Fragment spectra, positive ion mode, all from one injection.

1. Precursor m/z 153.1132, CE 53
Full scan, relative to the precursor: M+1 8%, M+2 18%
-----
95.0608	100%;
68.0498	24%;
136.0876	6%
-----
Ion C7H13N4+, likely [M+H]+ of C7H12N4; structure open. tR 1045 s.
Peak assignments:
  68.0498: C4H6N+ loss of C3H7N3
  95.0608: C5H7N2+ loss of C2H6N2
  136.0876: C7H10N3+ loss of NH3

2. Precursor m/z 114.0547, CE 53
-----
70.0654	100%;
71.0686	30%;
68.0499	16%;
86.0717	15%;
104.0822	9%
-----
Ion C5H8NO2+, likely [M+H]+ of C5H7NO2; structure open. tR 768 s.
Possible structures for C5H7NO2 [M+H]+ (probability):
  3,4-Dihydro-2H-pyrrole-5-carboxylic acid, O=C(O)C1=NCCC1 (0.24)
  6-oxa-1-azabicyclo[3.2.0]heptan-7-one, O=C1OC2CCCN12 (0.05)
  something else (0.71)
Peak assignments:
  68.0499: C4H6N+ loss of CH2O2
  70.0654: C4H8N+ loss of CO2

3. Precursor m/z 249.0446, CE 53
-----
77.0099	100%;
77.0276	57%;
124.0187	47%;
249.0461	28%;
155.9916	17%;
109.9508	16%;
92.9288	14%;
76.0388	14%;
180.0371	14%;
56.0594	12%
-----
Unassigned. tR 920 s.

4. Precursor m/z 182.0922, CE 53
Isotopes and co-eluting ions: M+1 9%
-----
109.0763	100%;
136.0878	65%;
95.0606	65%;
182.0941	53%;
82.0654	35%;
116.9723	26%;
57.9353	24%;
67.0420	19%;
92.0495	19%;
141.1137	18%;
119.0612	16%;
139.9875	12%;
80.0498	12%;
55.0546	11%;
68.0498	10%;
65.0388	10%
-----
Ion C8H12N3O2+, likely [M+H]+ of C8H11N3O2; structure open. Class: Carboxylic acids and derivatives. tR 824 s.
Possible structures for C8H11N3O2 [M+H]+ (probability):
  Cn1cnc2c1CC(C(=O)O)NC2 (0.08)
  CC1NC(C(=O)O)Cc2[nH]cnc21 (0.05)
  something else (0.87)
Peak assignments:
  55.0546: C4H7+ loss of C4H5N3O2
  65.0388: C5H5+ loss of C3H7N3O2
  68.0498: C4H6N+ loss of C4H6N2O2
  80.0498: C5H6N+ loss of C3H6N2O2
  82.0654: C5H8N+ loss of C3H4N2O2
  92.0495: C6H6N+ loss of C2H6N2O2
  95.0606: C5H7N2+ loss of C3H5NO2
  109.0763: C6H9N2+ loss of C2H3NO2
  119.0612: C7H7N2+ loss of CH5NO2
  136.0878: C7H10N3+ loss of CH2O2
  182.0941: C8H12N3O2+ (precursor)

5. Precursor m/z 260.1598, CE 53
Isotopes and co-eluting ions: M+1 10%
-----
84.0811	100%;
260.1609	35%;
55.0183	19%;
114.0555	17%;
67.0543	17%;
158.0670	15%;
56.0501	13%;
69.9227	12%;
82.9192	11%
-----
Ion C11H22N3O4+, likely [M+H]+ of C11H21N3O4; structure open. Class: Carboxylic acids and derivatives. tR 891 s.
Peak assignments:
  55.0183: C3H3O+
  56.0501: C3H6N+
  67.0543: C5H7+ loss of C6H15N3O4
  84.0811: C5H10N+ loss of C6H12N2O4
  114.0555: C5H8NO2+ loss of C6H14N2O2
  260.1609: C11H22N3O4+ (precursor)

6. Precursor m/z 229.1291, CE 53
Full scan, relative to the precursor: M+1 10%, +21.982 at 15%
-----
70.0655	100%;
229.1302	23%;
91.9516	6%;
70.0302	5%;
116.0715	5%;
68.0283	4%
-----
Composition C9H17N4O3+; not identified further. tR 861 s.
Possible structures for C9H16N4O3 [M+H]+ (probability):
  H-Gly-Pro-Gly-NH2, NCC(=O)N1CCCC1C(=O)NCC(N)=O (0.25)
  something else (0.75)
Peak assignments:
  70.0655: C4H8N+ loss of C5H9N3O3
  116.0715: C5H10NO2+ loss of C4H7N3O
  229.1302: C9H17N4O3+ (precursor)

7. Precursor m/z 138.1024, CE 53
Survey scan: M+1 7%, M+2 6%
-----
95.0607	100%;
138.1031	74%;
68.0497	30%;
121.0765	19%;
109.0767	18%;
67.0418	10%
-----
Ion C7H12N3+, likely [M+H]+ of C7H11N3; structure open. tR 785 s.
Possible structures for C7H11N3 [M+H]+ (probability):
  5-methyl-3,4,6,7-tetrahydroimidazo[4,5-c]pyridine, CN1CCc2nc[nH]c2C1 (0.11)
  6-methyl-4,5,6,7-tetrahydro-3H-imidazo[4,5-c]pyridine, CC1Cc2nc[nH]c2CN1 (0.05)
  something else (0.84)
Peak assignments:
  68.0497: C4H6N+ loss of C3H6N2
  95.0607: C5H7N2+ loss of C2H5N
  109.0767: C6H9N2+ loss of CH3N
  121.0765: C7H9N2+ loss of NH3
  138.1031: C7H12N3+ (precursor)

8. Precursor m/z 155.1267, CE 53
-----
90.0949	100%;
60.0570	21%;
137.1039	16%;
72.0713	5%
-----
Unknown. tR 1008 s.

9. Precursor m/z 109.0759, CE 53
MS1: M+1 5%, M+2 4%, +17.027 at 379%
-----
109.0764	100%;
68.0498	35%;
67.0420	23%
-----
Composition C6H9N2+; not identified further. tR 1127 s.
Peak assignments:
  68.0498: C4H6N+ loss of C2H3N
  109.0764: C6H9N2+ (precursor)

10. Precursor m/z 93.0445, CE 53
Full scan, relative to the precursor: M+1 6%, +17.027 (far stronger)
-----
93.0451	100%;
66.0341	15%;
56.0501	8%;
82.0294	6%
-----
Composition C5H5N2+; not identified further. May be an in-source fragment. tR 966 s.
Peak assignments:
  66.0341: C4H4N+ loss of HCN
  93.0451: C5H5N2+ (precursor)

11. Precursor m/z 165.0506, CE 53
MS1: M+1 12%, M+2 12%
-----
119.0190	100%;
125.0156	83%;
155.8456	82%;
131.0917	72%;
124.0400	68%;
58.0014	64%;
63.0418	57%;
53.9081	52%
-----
Unknown. tR 946 s.

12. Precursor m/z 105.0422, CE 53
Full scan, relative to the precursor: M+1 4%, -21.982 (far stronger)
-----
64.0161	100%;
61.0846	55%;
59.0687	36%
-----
Composition C4H6N2Na+; not identified further. This ion alone may not settle the call. tR 754 s.
Peak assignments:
  64.0161: C2H3NNa+ loss of C2H3N

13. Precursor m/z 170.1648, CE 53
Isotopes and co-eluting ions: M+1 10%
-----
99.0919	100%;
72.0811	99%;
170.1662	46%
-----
Composition C9H20N3+; not identified further. tR 1064 s.
Peak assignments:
  72.0811: C4H10N+ loss of C5H10N2
  99.0919: C5H11N2+ loss of C4H9N
  170.1662: C9H20N3+ (precursor)

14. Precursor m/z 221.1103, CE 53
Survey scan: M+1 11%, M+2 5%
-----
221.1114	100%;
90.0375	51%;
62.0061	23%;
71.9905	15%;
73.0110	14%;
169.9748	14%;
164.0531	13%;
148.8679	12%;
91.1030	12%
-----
Ion C12H17N2S+, likely [M+H]+ of C12H16N2S; structure open. Class: Benzene and substituted derivatives. tR 1137 s.
Possible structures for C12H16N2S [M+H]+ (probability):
  Xylazine, Cc1cccc(C)c1NC1=NCCCS1 (0.49)
  something else (0.51)
Peak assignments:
  62.0061: CH4NS+ loss of C11H13N
  71.9905: C2H2NS+ loss of C10H15N
  73.0110: C3H5S+ loss of C9H12N2
  90.0375: C3H8NS+ loss of C9H9N
  164.0531: C9H10NS+ loss of C3H7N
  221.1114: C12H17N2S+ (precursor)

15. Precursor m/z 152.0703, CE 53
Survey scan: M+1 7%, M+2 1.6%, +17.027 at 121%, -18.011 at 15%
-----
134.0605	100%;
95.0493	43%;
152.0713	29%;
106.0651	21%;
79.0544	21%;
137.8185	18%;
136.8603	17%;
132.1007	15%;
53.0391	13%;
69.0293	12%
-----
Composition C8H10NO2+; not identified further. tR 798 s.
Peak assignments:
  53.0391: C4H5+ loss of C4H5NO2
  79.0544: C6H7+ loss of C2H3NO2
  95.0493: C6H7O+ loss of C2H3NO
  106.0651: C7H8N+ loss of CH2O2
  134.0605: C8H8NO+ loss of H2O
  152.0713: C8H10NO2+ (precursor)

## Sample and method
Source: Rattus norvegicus
Instrument: Thermo Q Exactive Orbitrap
Health: control (group housed)
Material: serum
Time: 3 weeks treatment
Treatment: vehicle (saline)
This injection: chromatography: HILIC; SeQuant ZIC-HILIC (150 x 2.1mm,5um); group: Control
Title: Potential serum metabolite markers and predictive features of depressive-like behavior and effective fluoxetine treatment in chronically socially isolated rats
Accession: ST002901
